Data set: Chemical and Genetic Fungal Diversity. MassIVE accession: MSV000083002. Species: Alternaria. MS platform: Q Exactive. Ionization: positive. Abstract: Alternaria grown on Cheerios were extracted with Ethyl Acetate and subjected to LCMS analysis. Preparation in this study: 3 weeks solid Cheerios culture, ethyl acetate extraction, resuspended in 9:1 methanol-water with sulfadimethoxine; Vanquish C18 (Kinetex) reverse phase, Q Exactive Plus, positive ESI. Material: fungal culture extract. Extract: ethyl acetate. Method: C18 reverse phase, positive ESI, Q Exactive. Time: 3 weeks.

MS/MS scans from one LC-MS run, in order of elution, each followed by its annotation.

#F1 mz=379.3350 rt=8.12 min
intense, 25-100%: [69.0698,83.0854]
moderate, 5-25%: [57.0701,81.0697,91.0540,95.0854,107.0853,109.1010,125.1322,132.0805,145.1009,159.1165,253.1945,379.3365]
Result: The ion is C28H43+. Class: Steroids and steroid derivatives.
Candidates, with the chance of each: Ergosterol, CC(C)C(C)C=CC(C)C1CCC2C3=CC=C4CC(O)CCC4(C)C3CCC21C as [M+H-H2O]+: 26%; CC(C)C(C)C=CC(C)C1CCC2C3C(O)C=C4CC(O)CCC4(C)C3CCC12C as [M+H-2H2O]+: 8%; CC1=C(C=CC2=CCCC3(C)C2CCC3C(C)C=CC(C)C(C)C)CC(O)CC1 as [M+H-H2O]+: 4%; ergosta-7,22-diene-3beta,6beta-diol, CC(C)C(C)C=CC(C)C1CCC2C3=CC(O)C4CC(O)CCC4(C)C3CCC21C as [M+H-2H2O]+: 3%; something else: 59%
Assigned peaks: 57.0701 = C4H9+; 69.0698 = C5H9+; 81.0697 = C6H9+; 83.0854 = C6H11+; 91.0540 = C7H7+; 95.0854 = C7H11+; 107.0853 = C8H11+; 109.1010 = C8H13+; 125.1322 = C9H17+; 145.1009 = C11H13+; 159.1165 = C12H15+; 253.1945 = C19H25+; 379.3365 = C28H43+ (precursor)

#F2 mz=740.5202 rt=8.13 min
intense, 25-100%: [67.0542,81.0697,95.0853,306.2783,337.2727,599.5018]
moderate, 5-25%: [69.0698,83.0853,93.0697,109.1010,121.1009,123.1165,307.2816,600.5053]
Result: Lipid: PE 36:4 (C41H74NO8P, [M+H]+).
Assigned peaks: 67.0542 = C5H7+; 69.0698 = C5H9+; 81.0697 = C6H9+; 83.0853 = C6H11+; 93.0697 = C7H9+; 95.0853 = C7H11+; 109.1010 = C8H13+; 121.1009 = C9H13+; 123.1165 = C9H15+; 306.2783 = C20H36NO+; 337.2727 = C21H37O3+; 599.5018 = C39H67O4+

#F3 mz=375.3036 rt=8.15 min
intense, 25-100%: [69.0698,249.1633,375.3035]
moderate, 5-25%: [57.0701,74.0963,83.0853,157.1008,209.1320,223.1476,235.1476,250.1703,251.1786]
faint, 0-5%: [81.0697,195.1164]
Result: The ion is C28H39+.
Assigned peaks: 57.0701 = C4H9+; 69.0698 = C5H9+; 81.0697 = C6H9+; 83.0853 = C6H11+; 157.1008 = C12H13+; 195.1164 = C15H15+; 209.1320 = C16H17+; 223.1476 = C17H19+; 235.1476 = C18H19+; 249.1633 = C19H21+; 250.1703 = C19H22+•; 251.1786 = C19H23+; 375.3035 = C28H39+ (precursor)

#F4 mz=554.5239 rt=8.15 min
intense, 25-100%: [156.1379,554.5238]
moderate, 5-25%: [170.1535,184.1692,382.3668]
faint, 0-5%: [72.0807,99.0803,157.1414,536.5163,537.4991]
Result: Level 4: C33H67N3O3 | [M+H]+.
Assigned peaks: 156.1379 = C9H18NO+; 170.1535 = C10H20NO+; 184.1692 = C11H22NO+; 382.3668 = C24H48NO2+; 554.5238 = C33H68N3O3+ (precursor)

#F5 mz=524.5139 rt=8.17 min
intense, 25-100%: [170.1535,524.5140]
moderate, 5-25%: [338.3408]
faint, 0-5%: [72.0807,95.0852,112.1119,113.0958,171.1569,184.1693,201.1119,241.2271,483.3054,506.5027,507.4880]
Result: C32H66N3O2+; most likely C32H65N3O2 as [M+H]+. No structure assigned. Class: Fatty Acyls.
Assigned peaks: 113.0958 = C7H13O+; 170.1535 = C10H20NO+; 338.3408 = C22H44NO+; 524.5140 = C32H66N3O2+ (precursor)

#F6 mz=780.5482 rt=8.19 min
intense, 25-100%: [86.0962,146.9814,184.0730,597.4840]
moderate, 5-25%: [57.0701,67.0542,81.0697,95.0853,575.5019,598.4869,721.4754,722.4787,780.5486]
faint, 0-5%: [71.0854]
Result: C42H80NNaO8P+; most likely C42H80NO8P as [M+Na]+. No structure assigned. Class: Glycerophospholipids.
Assigned peaks: 57.0701 = C4H9+; 67.0542 = C5H7+; 71.0854 = C5H11+; 81.0697 = C6H9+; 86.0962 = C5H12N+; 95.0853 = C7H11+; 146.9814 = C2H5NaO4P+; 721.4754 = C39H71NaO8P+ loss of C3H9N; 780.5486 = C42H80NNaO8P+ (precursor)

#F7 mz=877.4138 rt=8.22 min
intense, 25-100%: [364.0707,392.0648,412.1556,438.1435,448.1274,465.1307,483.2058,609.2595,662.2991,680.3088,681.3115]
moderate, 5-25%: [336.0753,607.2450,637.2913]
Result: No confident match or formula.

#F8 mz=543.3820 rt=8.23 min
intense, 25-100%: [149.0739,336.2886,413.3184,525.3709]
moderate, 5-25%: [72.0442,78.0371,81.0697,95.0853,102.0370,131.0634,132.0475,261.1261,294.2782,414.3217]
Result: C29H55N2O5S+; most likely C29H54N2O5S as [M+H]+. No structure assigned.
Candidates for C29H54N2O5S [M+H]+, with the chance of each: CCCCCCCCC=CCCCCCCCC(=O)SCCNC(=O)CCNC(=O)C(O)C(C)(C)CO (in silico): 11%; something else: 89%
Assigned peaks: 72.0442 = C3H6NO+; 78.0371 = C2H8NS+; 81.0697 = C6H9+; 95.0853 = C7H11+; 102.0370 = C4H8NS+; 131.0634 = C5H11N2S+; 132.0475 = C5H10NOS+; 149.0739 = C5H13N2OS+; 294.2782 = C19H36NO+; 336.2886 = C21H38NO2+; 413.3184 = C23H45N2O2S+; 525.3709 = C29H53N2O4S+ loss of H2O

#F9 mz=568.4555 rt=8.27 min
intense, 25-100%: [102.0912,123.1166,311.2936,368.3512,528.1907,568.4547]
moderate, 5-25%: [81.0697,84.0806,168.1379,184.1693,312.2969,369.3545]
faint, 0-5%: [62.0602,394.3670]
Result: C33H62NO6+; most likely C33H61NO6 as [M+H]+. No structure assigned. Class: Fatty Acyls.
Candidates for C33H61NO6 [M+H]+, with the chance of each: CCCCCCCCCCCCCCCCCC(=O)OCCN1C(C)(C)CC(OC(=O)CCC(=O)O)CC1(C)C (in silico): 22%; something else: 78%
Assigned peaks: 62.0602 = C2H8NO+; 81.0697 = C6H9+; 84.0806 = C5H10N+; 102.0912 = C5H12NO+; 123.1166 = C9H15+; 168.1379 = C10H18NO+; 184.1693 = C11H22NO+; 311.2936 = C20H39O2+; 368.3512 = C23H46NO2+; 394.3670 = C25H48NO2+; 568.4547 = C33H62NO6+ (precursor)

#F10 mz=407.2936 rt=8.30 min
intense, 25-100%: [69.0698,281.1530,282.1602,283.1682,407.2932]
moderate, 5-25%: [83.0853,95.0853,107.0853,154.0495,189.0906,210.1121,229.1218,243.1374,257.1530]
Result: The ion is C28H39O2+.
Assigned peaks: 69.0698 = C5H9+; 83.0853 = C6H11+; 95.0853 = C7H11+; 107.0853 = C8H11+; 189.0906 = C12H13O2+; 229.1218 = C15H17O2+; 243.1374 = C16H19O2+; 257.1530 = C17H21O2+; 281.1530 = C19H21O2+; 282.1602 = C19H22O2+•; 283.1682 = C19H23O2+; 407.2932 = C28H39O2+ (precursor)

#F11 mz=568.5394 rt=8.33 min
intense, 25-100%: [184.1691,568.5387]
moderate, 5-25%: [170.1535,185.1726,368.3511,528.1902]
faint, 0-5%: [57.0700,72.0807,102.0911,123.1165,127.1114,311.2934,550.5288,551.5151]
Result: Ion C34H70N3O3+; neutral C34H69N3O3, RDBE 2; structure open.
Assigned peaks: 127.1114 = C8H15O+; 170.1535 = C10H20NO+; 184.1691 = C11H22NO+; 368.3511 = C23H46NO2+; 568.5387 = C34H70N3O3+ (precursor)

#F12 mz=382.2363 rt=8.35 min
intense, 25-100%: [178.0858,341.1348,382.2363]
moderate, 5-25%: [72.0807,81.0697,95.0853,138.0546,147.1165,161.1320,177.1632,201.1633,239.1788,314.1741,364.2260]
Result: The ion is C24H32NO3+.
Candidates, with the chance of each: CC=CC=CC1C=CC2CC(C)CCC2C1(C)C(=O)c1c(O)[nH]c(C(C)O)c1O as [M+H-H2O]+: 6%; CC=CC=CC1C=CC2CC(C)CCC2C1(C)C(=O)C1=C(O)C(=CC)NC1=O as [M+H]+ (in silico): 4%; something else: 90%
Assigned peaks: 72.0807 = C4H10N+; 81.0697 = C6H9+; 95.0853 = C7H11+; 138.0546 = C7H8NO2+; 147.1165 = C11H15+; 161.1320 = C12H17+; 177.1632 = C13H21+; 178.0858 = C10H12NO2+; 201.1633 = C15H21+; 239.1788 = C18H23+; 314.1741 = C19H24NO3+ loss of C5H8; 364.2260 = C24H30NO2+ loss of H2O; 382.2363 = C24H32NO3+ (precursor)

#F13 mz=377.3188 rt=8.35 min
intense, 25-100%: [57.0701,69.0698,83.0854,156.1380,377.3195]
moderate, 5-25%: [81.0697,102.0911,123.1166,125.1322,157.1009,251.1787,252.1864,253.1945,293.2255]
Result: The ion is C28H41+. Class: Steroids and steroid derivatives.
Assigned peaks: 57.0701 = C4H9+; 69.0698 = C5H9+; 81.0697 = C6H9+; 83.0854 = C6H11+; 123.1166 = C9H15+; 125.1322 = C9H17+; 157.1009 = C12H13+; 251.1787 = C19H23+; 252.1864 = C19H24+•; 253.1945 = C19H25+; 293.2255 = C22H29+ loss of C6H12; 377.3195 = C28H41+ (precursor)

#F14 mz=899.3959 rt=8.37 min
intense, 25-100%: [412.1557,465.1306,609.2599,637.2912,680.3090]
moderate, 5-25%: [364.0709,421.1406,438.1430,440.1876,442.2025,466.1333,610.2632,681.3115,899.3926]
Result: Unassigned.

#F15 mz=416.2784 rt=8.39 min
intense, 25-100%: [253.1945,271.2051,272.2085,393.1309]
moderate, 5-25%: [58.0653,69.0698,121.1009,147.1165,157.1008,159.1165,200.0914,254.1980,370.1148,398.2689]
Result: The ion is C25H38NO4+.
Assigned peaks: 58.0653 = C3H8N+; 69.0698 = C5H9+; 121.1009 = C9H13+; 147.1165 = C11H15+; 157.1008 = C12H13+; 159.1165 = C12H15+; 200.0914 = C9H14NO4+; 253.1945 = C19H25+; 271.2051 = C19H27O+; 398.2689 = C25H36NO3+ loss of H2O

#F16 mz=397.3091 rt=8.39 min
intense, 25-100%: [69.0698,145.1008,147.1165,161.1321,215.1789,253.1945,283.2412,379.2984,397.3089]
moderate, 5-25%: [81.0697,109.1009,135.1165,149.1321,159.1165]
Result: The ion is C27H41O2+.
Assigned peaks: 69.0698 = C5H9+; 81.0697 = C6H9+; 109.1009 = C8H13+; 135.1165 = C10H15+; 145.1008 = C11H13+; 147.1165 = C11H15+; 149.1321 = C11H17+; 159.1165 = C12H15+; 161.1321 = C12H17+; 215.1789 = C16H23+; 253.1945 = C19H25+; 283.2412 = C21H31+; 379.2984 = C27H39O+ loss of H2O; 397.3089 = C27H41O2+ (precursor)

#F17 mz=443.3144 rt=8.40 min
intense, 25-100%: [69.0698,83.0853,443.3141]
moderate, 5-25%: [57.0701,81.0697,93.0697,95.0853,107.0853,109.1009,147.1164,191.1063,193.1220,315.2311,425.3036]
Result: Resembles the [M+H]+ spectrum of Ergosterol peroxide (CC(C)C(C)C=CC(C)C1CCC2C1(C)CCC1C23C=CC2(CC(O)CCC12C)OO3, m/z 429.3363); the precursor differs by +O -H2. Formula C28H42O4, [M+H]+. The link is tentative.
Assigned peaks: 57.0701 = C4H9+; 69.0698 = C5H9+; 81.0697 = C6H9+; 83.0853 = C6H11+; 93.0697 = C7H9+; 95.0853 = C7H11+; 107.0853 = C8H11+; 109.1009 = C8H13+; 147.1164 = C11H15+; 191.1063 = C12H15O2+; 425.3036 = C28H41O3+ loss of H2O; 443.3141 = C28H43O4+ (precursor)

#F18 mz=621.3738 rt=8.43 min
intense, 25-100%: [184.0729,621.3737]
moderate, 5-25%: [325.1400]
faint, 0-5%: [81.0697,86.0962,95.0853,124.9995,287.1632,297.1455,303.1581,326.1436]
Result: Not annotated.

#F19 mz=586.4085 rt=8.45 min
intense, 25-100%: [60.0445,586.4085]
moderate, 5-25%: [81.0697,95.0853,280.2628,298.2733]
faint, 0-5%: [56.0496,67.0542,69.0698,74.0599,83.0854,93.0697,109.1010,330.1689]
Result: The ion is C35H56NO6+.
Assigned peaks: 60.0445 = C2H6NO+; 67.0542 = C5H7+; 81.0697 = C6H9+; 95.0853 = C7H11+; 280.2628 = C18H34NO+; 298.2733 = C18H36NO2+; 586.4085 = C35H56NO6+ (precursor)

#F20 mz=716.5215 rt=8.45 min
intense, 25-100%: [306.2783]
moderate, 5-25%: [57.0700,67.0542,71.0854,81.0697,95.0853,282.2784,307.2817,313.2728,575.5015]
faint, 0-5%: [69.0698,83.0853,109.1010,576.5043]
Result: [M+H]+ of PE 34:2, C39H74NO8P.
Assigned peaks: 57.0700 = C4H9+; 67.0542 = C5H7+; 71.0854 = C5H11+; 81.0697 = C6H9+; 95.0853 = C7H11+; 109.1010 = C8H13+; 282.2784 = C18H36NO+; 306.2783 = C20H36NO+; 313.2728 = C19H37O3+; 575.5015 = C37H67O4+
